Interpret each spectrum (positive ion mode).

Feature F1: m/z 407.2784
81.070	55	C6H9+
95.085	57	C7H11+
101.060	44	C5H9O2+
107.085	46	C8H11+
109.101	38	C8H13+
111.080	48	C7H11O+
121.101	33	C9H13+
125.096	40	C8H13O+
133.101	37	C10H13+
139.075	76	C8H11O2+
353.248	60	C24H33O2+ (3 H2O lost)
371.258	100	C24H35O3+ (2 H2O lost)
389.270	67
407.280	42	C24H39O5+ precursor
Annotation: Composition C24H39O5+; not identified further. Estimated probability 0.99. Elutes at 6.3 min.

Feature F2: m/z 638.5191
57.070	12	C4H9+
69.070	18	C5H9+
71.086	8	C5H11+
81.070	9	C6H9+
83.085	22	C6H11+
89.060	100
95.085	11	C7H11+
97.101	26	C7H13+
109.101	7	C8H13+
111.117	14	C8H15+
130.086	7
133.086	62
177.112	23
621.493	10	C34H69O9+ (NH3 lost)
Annotation: Composition C34H72NO9+; not identified further. Class: Organooxygen compounds. Estimated probability 0.98. Elutes at 8.8 min.

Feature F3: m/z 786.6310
57.070	56	C4H9+
59.049	27	C3H7O+
71.086	58	C5H11+
73.065	17	C4H9O+
85.101	42	C6H13+
87.044	20	C4H7O2+
89.060	100
117.091	21	C6H13O2+
131.107	11	C7H15O2+
133.086	17
177.112	13
257.247	14	C16H33O2+
283.263	11	C18H35O2+
285.278	13	C18H37O2+
Annotation: C41H88NO12+; most likely C41H84O12 as [M+NH4]+. No structure assigned. Class: Organooxygen compounds. Estimated probability 0.92. Elutes at 9.1 min.
Ranked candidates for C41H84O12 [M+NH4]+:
  CCCCCCCCCCCCOCC(C)OCC(C)OCC(C)OCC(C)OCC(C)OCC(C)OCC(C)OCCOCCOCCOCCO (in silico), p=0.09
  CCCCCCCCCCCCCCOCC(C)OCC(C)OCC(C)OCC(C)OCC(C)OCCOCCOCCOCCOCCOCCO, p=0.07
  CCCCCCCCCCCCCOCC(C)OCC(C)OCC(C)OCC(C)OCC(C)OCC(C)OCCOCCOCCOCCOCCO, p=0.07
  none of these, p=0.77

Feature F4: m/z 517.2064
89.060	2
93.070	2
95.086	1
104.107	1
105.033	14	C7H5O+
107.085	1
111.080	1
113.060	4	C6H9O2+
125.096	2
149.060	100	C9H9O2+
150.063	5
193.086	13	C11H13O3+
227.128	1
351.143	2
Annotation: Tentative composition C27H33O10+. Class: Benzene and substituted derivatives. Estimated probability 0.90. Elutes at 6.4 min.

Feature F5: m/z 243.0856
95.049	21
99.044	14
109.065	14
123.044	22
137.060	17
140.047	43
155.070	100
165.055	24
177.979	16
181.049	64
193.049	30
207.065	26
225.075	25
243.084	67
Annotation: Unassigned. Elutes at 1.1 min.

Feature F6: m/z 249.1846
71.086	20	C5H11+
81.070	10	C6H9+
95.085	15	C7H11+
99.080	17	C6H11O+
109.028	37	C6H5O2+
109.101	15	C8H13+
124.087	14
125.090	12
133.101	14	C10H13+
137.060	11	C8H9O2+
151.112	10	C10H15O+ (C6H10O lost)
179.107	100	C11H15O2+ (C5H10 lost)
193.122	22	C12H17O2+ (C4H8 lost)
249.185	69	C16H25O2+ precursor
Annotation: Composition C16H25O2+; not identified further. Estimated probability 0.99. Elutes at 6.6 min.

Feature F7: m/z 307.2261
81.070	29	C6H9+
93.070	20	C7H9+
95.085	34	C7H11+
107.085	24	C8H11+
135.117	21	C10H15+
147.117	22	C11H15+
149.132	26	C11H17+
161.132	20	C12H17+
173.132	20	C13H17+
175.148	27	C13H19+
253.195	24	C19H25+ (3 H2O lost)
267.195	24	C16H27O3+ (C3H4 lost)
271.205	32	C19H27O+ (2 H2O lost)
289.216	100	C19H29O2+ (H2O lost)
Annotation: Composition C19H31O3+; not identified further. Estimated probability 1.00. Elutes at 6.6 min.

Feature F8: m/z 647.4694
57.070	1	C4H9+
67.054	1	C5H7+
73.028	1	C3H5O2+
81.070	1	C6H9+
87.044	1	C4H7O2+
89.060	2	C4H9O2+
93.070	1	C7H9+
95.085	1	C7H11+
97.101	1	C7H13+
107.085	1	C8H11+
109.101	1	C8H13+
133.086	1	C6H13O3+
527.390	2	C28H56NaO7+
647.470	100	C33H68NaO10+ precursor
Annotation: C33H68NaO10+; most likely C33H68O10 as [M+Na]+. No structure assigned. Class: Organooxygen compounds. Another ion of the same compound would help confirm this. Estimated probability 0.92. Elutes at 8.1 min.

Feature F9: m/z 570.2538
167.070	22	C9H11O3+
181.050	6	C9H9O4+
181.086	43	C10H13O3+
189.091	44	C12H13O2+
207.101	9	C12H15O3+
219.101	92	C13H15O3+
220.105	6
249.112	10	C14H17O4+
285.112	15	C17H17O4+
315.122	8	C18H19O5+
317.138	19	C18H21O5+
343.153	22	C20H23O5+
361.164	100	C20H25O6+
362.167	10
Annotation: C27H40NO12+; most likely C27H36O12 as [M+NH4]+. No structure assigned. Estimated probability 0.94. Elutes at 3.3 min.

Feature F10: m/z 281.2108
81.070	82	C6H9+
93.070	59	C7H9+
95.085	100	C7H11+
99.044	89	C5H7O2+
107.085	68	C8H11+
109.065	68	C7H9O+
109.101	61	C8H13+
123.080	92	C8H11O+
125.096	70	C8H13O+
135.117	64	C10H15+
159.117	78
263.164	86
263.200	99	C17H27O2+ (H2O lost)
281.211	71	C17H29O3+ precursor
Annotation: Composition C17H29O3+; not identified further. Estimated probability 0.98. Elutes at 4.9 min.

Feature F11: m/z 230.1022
60.081	18	C3H10N+
70.065	41	C4H8N+
85.040	15
86.060	95	C4H8NO+
97.028	30	C5H5O2+
98.060	96	C5H8NO+
142.086	70	C7H12NO2+ (C3H4O3 lost)
151.075	27	C9H11O2+ (CH5NO3 lost)
167.070	19	C9H11O3+ (CH5NO2 lost)
169.086	55	C9H13O3+ (CH3NO2 lost)
182.081	56	C9H12NO3+ (CH4O2 lost)
194.081	100	C10H12NO3+ (2 H2O lost)
212.091	63	C10H14NO4+ (H2O lost)
230.102	62	C10H16NO5+ precursor
Annotation: Tentative composition C10H16NO5+. Estimated probability 0.74. Elutes at 0.4 min.

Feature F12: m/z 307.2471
57.070	31	C4H9+
71.085	33	C5H11+
81.070	15	C6H9+
89.060	100	C4H9O2+
93.070	10	C7H9+
95.085	9	C7H11+
107.070	10	C4H11O3+
115.057	21
133.086	42	C6H13O3+
143.052	14
189.127	12
195.122	48	C8H19O5+
201.127	13
258.197	13
Annotation: C16H35O5+; most likely C16H34O5 as [M+H]+. No structure assigned. Class: Organooxygen compounds. Estimated probability 0.93. Elutes at 5.6 min.
Ranked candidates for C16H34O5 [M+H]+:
  CCCCCCCCOCCOCCOCCOCCO, p=0.42
  none of these, p=0.58

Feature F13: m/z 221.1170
119.085	5	C9H11+
131.049	11	C9H7O+ (C4H10O2 lost)
133.101	3
135.080	4
137.060	3
149.060	4
161.096	5	C11H13O+ (C2H4O2 lost)
163.075	14	C10H11O2+ (C3H6O lost)
175.075	3
175.112	3
177.091	100	C11H13O2+ (C2H4O lost)
178.094	7
203.106	5	C13H15O2+ (H2O lost)
221.116	10	C13H17O3+ precursor
Annotation: Composition C13H17O3+; not identified further. Estimated probability 1.00. Elutes at 3.5 min.

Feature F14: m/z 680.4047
73.028	100	C3H5O2+
73.065	3
87.044	8	C4H7O2+
89.060	59	C4H9O2+
117.055	4
117.091	3
131.070	3
133.086	37	C6H13O3+
161.081	2
177.112	14	C8H17O4+
205.107	10	C9H17O5+
221.138	2
663.379	2
680.403	2	C29H62NO16+ precursor
Annotation: C29H62NO16+; most likely C29H58O16 as [M+NH4]+. No structure assigned. Class: Carboxylic acids and derivatives. Estimated probability 0.91. Elutes at 3.7 min.
Ranked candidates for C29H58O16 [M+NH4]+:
  O=COCCOCCOCCOCCOCCOCCOCCOCCOCCOCCOCCOCCOCCOCCO (in silico), p=0.18
  O=C(O)CCOCCOCCOCCOCCOCCOCCOCCOCCOCCOCCOCCOCCOCCO, p=0.07
  COC(=O)COCCOCCOCCOCCOCCOCCOCCOCCOCCOCCOCCOCCOCCO, p=0.04
  none of these, p=0.71

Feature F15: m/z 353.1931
81.070	8	C6H9+
85.065	4	C5H9O+
93.070	7	C7H9+
95.085	8	C7H11+
99.044	5	C5H7O2+
107.085	7	C8H11+
109.101	6	C8H13+
121.101	6	C9H13+
123.080	4	C8H11O+
125.096	5	C8H13O+
133.102	4	C10H13+
135.117	4	C10H15+
171.138	7	C10H19O2+
353.193	100	C17H30NaO6+ precursor
Annotation: Composition C17H30NaO6+; not identified further. Another ion of the same compound would help confirm this. Estimated probability 0.92. Elutes at 5.4 min.

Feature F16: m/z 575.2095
87.044	1	C4H7O2+
89.060	1	C4H9O2+
103.039	4	C4H7O3+
133.086	1	C6H13O3+
159.041	1	C8H8NaO2+
181.050	1	C9H9O4+
185.042	2	C6H10NaO5+
232.071	1
383.145	1	C20H24NaO6+
397.124	1
412.149	4	C21H25NaO7+•
413.156	16	C21H26NaO7+
414.160	2
575.210	100	C27H36NaO12+ precursor
Annotation: C27H36NaO12+; most likely C27H36O12 as [M+Na]+. No structure assigned. Estimated probability 0.97. Elutes at 3.3 min.

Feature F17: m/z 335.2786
57.070	23	C4H9+
71.086	25	C5H11+
83.085	4	C6H11+
85.101	26	C6H13+
89.060	100
95.085	4
99.117	2	C7H15+
107.070	7	C4H11O3+
130.086	6
133.086	37
151.096	7	C6H15O4+
177.112	8
195.123	26	C8H19O5+
335.279	8	C18H39O5+ precursor
Annotation: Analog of 3,6,9,12-Tetraoxatetracosan-1-ol (CCCCCCCCCCCCOCCOCCOCCOCCO); mass difference -28.0313, -C2H4. Formula C18H38O5, [M+H]+. Reads as C2H4 fewer (chain two carbons shorter). The formula is firmer than the structure. Elutes at 6.5 min.

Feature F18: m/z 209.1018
55.018	23	C3H3O+
59.049	28	C3H7O+
77.060	18	C3H9O2+
84.960	16
87.044	88	C4H7O2+
89.060	41	C4H9O2+
103.039	100	C4H7O3+
103.075	20	C5H11O2+
121.065	14
149.060	15
149.096	10
163.096	53	C7H15O4+ (CH2O2 lost)
177.054	33
191.070	15
Annotation: Composition C8H17O6+; not identified further. Estimated probability 0.99. Elutes at 0.6 min.

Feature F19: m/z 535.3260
81.070	12	C6H9+
83.086	14	C6H11+
95.049	10	C6H7O+
95.086	16	C7H11+
97.101	20	C7H13+
107.086	16	C8H11+
109.101	14	C8H13+
125.096	24	C8H13O+
149.060	47	C9H9O2+
150.063	21
189.112	11	C9H17O4+
227.127	17	C12H19O4+
291.195	32	C18H27O3+
535.326	100	C30H47O8+ precursor
Annotation: The ion is best explained as C30H47O8+. Elutes at 6.4 min.

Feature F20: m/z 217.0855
69.070	1	C5H9+
97.101	1
155.107	1
156.057	18	C11H8O+•
157.061	1
157.101	1
159.117	1
174.067	1
184.052	5	C12H8O2+•
199.075	3	C13H11O2+ (H2O lost)
199.112	1
202.062	15	C12H10O3+•
203.066	1
217.086	100	C13H13O3+ precursor
Annotation: Composition C13H13O3+; not identified further. Estimated probability 1.00. Elutes at 3.5 min.

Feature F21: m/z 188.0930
88.022	17
106.053	24	C6H6N2+•
107.060	73	C6H7N2+ (C3H3N3 lost)
120.056	18	C6H6N3+ (C3H4N2 lost)
141.065	11
146.071	21	C8H8N3+ (CH2N2 lost)
147.066	72	C7H7N4+ (C2H3N lost)
147.079	46	C8H9N3+•
148.074	16	C7H8N4+•
148.087	100	C8H10N3+ (CN2 lost)
161.082	25	C8H9N4+ (HCN lost)
165.008	13
165.077	12
188.093	86	C9H10N5+ precursor
Annotation: Tentative composition C9H10N5+. Estimated probability 0.63. Elutes at 11.2 min.

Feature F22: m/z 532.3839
57.070	51	C4H9+
87.044	11	C4H7O2+
89.060	100
121.065	34	C8H9O+
133.086	72
147.080	13	C10H11O+
165.091	30	C10H13O2+
177.112	23
209.117	14	C12H17O3+
233.190	30	C16H25O+
277.216	37	C18H29O2+
403.232	34	C20H35O8+
515.357	44	C28H51O8+ (NH3 lost)
532.383	16	C28H54NO8+ precursor
Annotation: Composition C28H54NO8+; not identified further. Class: Benzene and substituted derivatives. Estimated probability 0.99. Elutes at 6.7 min.

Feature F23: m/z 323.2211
81.070	14	C6H9+
95.085	19	C7H11+
107.085	12	C8H11+
123.080	12	C8H11O+
145.101	60	C11H13+
159.117	16	C12H15+
173.132	15	C13H17+
251.179	18
269.190	55	C19H25O+ (3 H2O lost)
277.216	14
287.200	100	C19H27O2+ (2 H2O lost)
305.211	96	C19H29O3+ (H2O lost)
306.214	13
323.221	22	C19H31O4+ precursor
Annotation: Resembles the [M+H-H2O]+ spectrum of aphidicolin (CC1(CO)C(O)CCC2(C)C1CCC1CC3CC12CCC3(O)CO, m/z 321.2424); the precursor differs by +O -CH2. That gives C19H31O4+. The scaffold is a hypothesis. Elutes at 6.1 min.

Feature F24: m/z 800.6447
57.070	90	C4H9+
59.049	49	C3H7O+
71.085	96	C5H11+
73.065	20	C4H9O+
83.085	15	C6H11+
85.101	72	C6H13+
87.044	27	C4H7O2+
89.060	100
97.101	24	C7H13+
111.117	15	C8H15+
117.091	44	C6H13O2+
133.086	25
175.133	17	C9H19O3+
329.304	23	C20H41O3+
Annotation: C42H90NO12+; most likely C42H86O12 as [M+NH4]+. No structure assigned. Estimated probability 0.91. Elutes at 9.4 min.

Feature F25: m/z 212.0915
87.044	29	C4H7O2+
89.060	14	C4H9O2+
98.060	23	C5H8NO+
105.033	29	C7H5O+
126.055	21	C6H8NO2+ (C4H6O2 lost)
149.060	56	C9H9O2+ (CH5NO2 lost)
150.064	23
153.053	16
167.070	27	C9H11O3+ (CH3NO lost)
189.000	29
193.061	14
194.081	70	C10H12NO3+ (H2O lost)
195.076	26
212.091	100	C10H14NO4+ precursor
Annotation: Composition C10H14NO4+; not identified further. Estimated probability 0.99. Elutes at 0.4 min.

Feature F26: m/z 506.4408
57.070	12	C4H9+
69.070	19	C5H9+
71.086	10	C5H11+
81.070	10	C6H9+
83.085	21	C6H11+
89.060	100
95.085	10	C7H11+
97.101	25	C7H13+
111.117	14	C8H15+
130.086	8
133.086	61
177.112	14
239.149	25	C10H23O6+
489.414	27	C28H57O6+ (NH3 lost)
Annotation: Composition C28H60NO6+; not identified further. Class: Organooxygen compounds. Estimated probability 1.00. Elutes at 8.9 min.

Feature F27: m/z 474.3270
69.070	8	C5H9+
73.065	5	C4H9O+
87.044	8	C4H7O2+
87.080	26	C5H11O+
89.060	100	C4H9O2+
99.044	7	C5H7O2+
117.091	6	C6H13O2+
123.080	5	C8H11O+
125.096	7	C8H13O+
131.107	31	C7H15O2+
133.086	51	C6H13O3+
175.133	15	C9H19O3+
177.112	16	C8H17O4+
457.302	19	C21H45O10+ (NH3 lost)
Annotation: C21H48NO10+; most likely C21H44O10 as [M+NH4]+. No structure assigned. Class: Organooxygen compounds. Estimated probability 0.96. Elutes at 3.9 min.
Ranked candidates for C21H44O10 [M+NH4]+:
  CCCOCCOCCOCCOCCOCCOCCOCCOCCOCCO, p=0.44
  CC(C)OCCOCCOCCOCCOCCOCCOCCOCCOCCO, p=0.14
  CC(C)C(O)COCCOCCOCCOCCOCCOCCOCCOCCO, p=0.04
  none of these, p=0.38

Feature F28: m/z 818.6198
57.070	51	C4H9+
71.085	56	C5H11+
73.065	24	C4H9O+
85.101	39	C6H13+
87.044	20	C4H7O2+
89.060	100	C4H9O2+
97.101	9	C7H13+
117.091	30	C6H13O2+
130.086	8
133.086	35	C6H13O3+
161.117	9	C8H17O3+
177.112	16	C8H17O4+
257.247	17	C16H33O2+
301.273	9	C18H37O3+
Annotation: C41H88NO14+; most likely C41H84O14 as [M+NH4]+. No structure assigned. Class: Organooxygen compounds. Estimated probability 0.90. Elutes at 7.9 min.
Ranked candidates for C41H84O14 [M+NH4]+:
  CCCCCCCCCCCCCCCOCCOCCOCCOCCOCCOCCOCCOCCOCCOCCOCCOCCOCCO, p=0.51
  none of these, p=0.49

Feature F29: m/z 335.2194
69.070	3	C5H9+
81.070	5	C6H9+
93.070	8	C7H9+
95.086	5	C7H11+
107.085	6	C8H11+
109.101	3	C8H13+
121.101	3	C9H13+
123.080	3	C8H11O+
125.096	4	C8H13O+
133.101	7	C10H13+
151.112	5	C10H15O+
294.243	4
317.210	4
335.219	100	C18H32NaO4+ precursor
Annotation: Composition C18H32NaO4+; not identified further. Another ion of the same compound would help confirm this. Estimated probability 0.97. Elutes at 5.9 min.

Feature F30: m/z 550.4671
57.070	13	C4H9+
69.070	19	C5H9+
71.086	9	C5H11+
81.070	9	C6H9+
83.085	21	C6H11+
89.060	100
95.085	11	C7H11+
97.101	24	C7H13+
111.117	14	C8H15+
130.086	9
133.086	57
177.112	19
283.175	15	C12H27O7+
533.441	17	C30H61O7+ (NH3 lost)
Annotation: Composition C30H64NO7+; not identified further. Class: Organooxygen compounds. Estimated probability 0.95. Elutes at 8.9 min.

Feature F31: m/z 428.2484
89.060	19	C4H9O2+
111.044	9	C6H7O2+
133.086	12	C6H13O3+
137.060	4
155.070	31	C8H11O3+
173.081	100	C8H13O4+
174.084	6
177.112	4
217.107	15	C10H17O5+
261.133	15
283.175	12	C12H27O7+
305.159	8
393.212	25	C18H33O9+ (H2O + NH3 lost)
411.223	4
Annotation: C18H38NO10+; most likely C18H34O10 as [M+NH4]+. No structure assigned. Estimated probability 0.95. Elutes at 3.3 min.
Ranked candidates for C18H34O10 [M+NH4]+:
  O=C(O)CCCCC(=O)OCCOCCOCCOCCOCCOCCO, p=0.47
  bis[2-[2-(2-hydroxyethoxy)ethoxy]ethyl] hexanedioate, O=C(CCCCC(=O)OCCOCCOCCO)OCCOCCOCCO, p=0.03
  none of these, p=0.50

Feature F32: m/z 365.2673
71.086	37	C5H11+
81.070	37	C6H9+
93.070	35	C7H9+
95.085	59	C7H11+
99.080	36	C6H11O+
107.085	37	C8H11+
109.101	53	C8H13+
121.101	39	C9H13+
135.117	38	C10H15+
147.116	45	C11H15+
231.138	33
325.142	37
347.258	37	C22H35O3+ (H2O lost)
365.268	100	C22H37O4+ precursor
Annotation: Tentative composition C22H37O4+. Estimated probability 0.83. Elutes at 6.3 min.

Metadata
Source given for the study: built environment
MS platform: Q Exactive
This injection: surface location: elevator_floorButton; method: C18 positive ESI Q Exactive Plus; material: plastic surface swab; extract: 50% ethanol; setting: research building
Dataset: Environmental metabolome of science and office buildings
Tags: built environment
Repository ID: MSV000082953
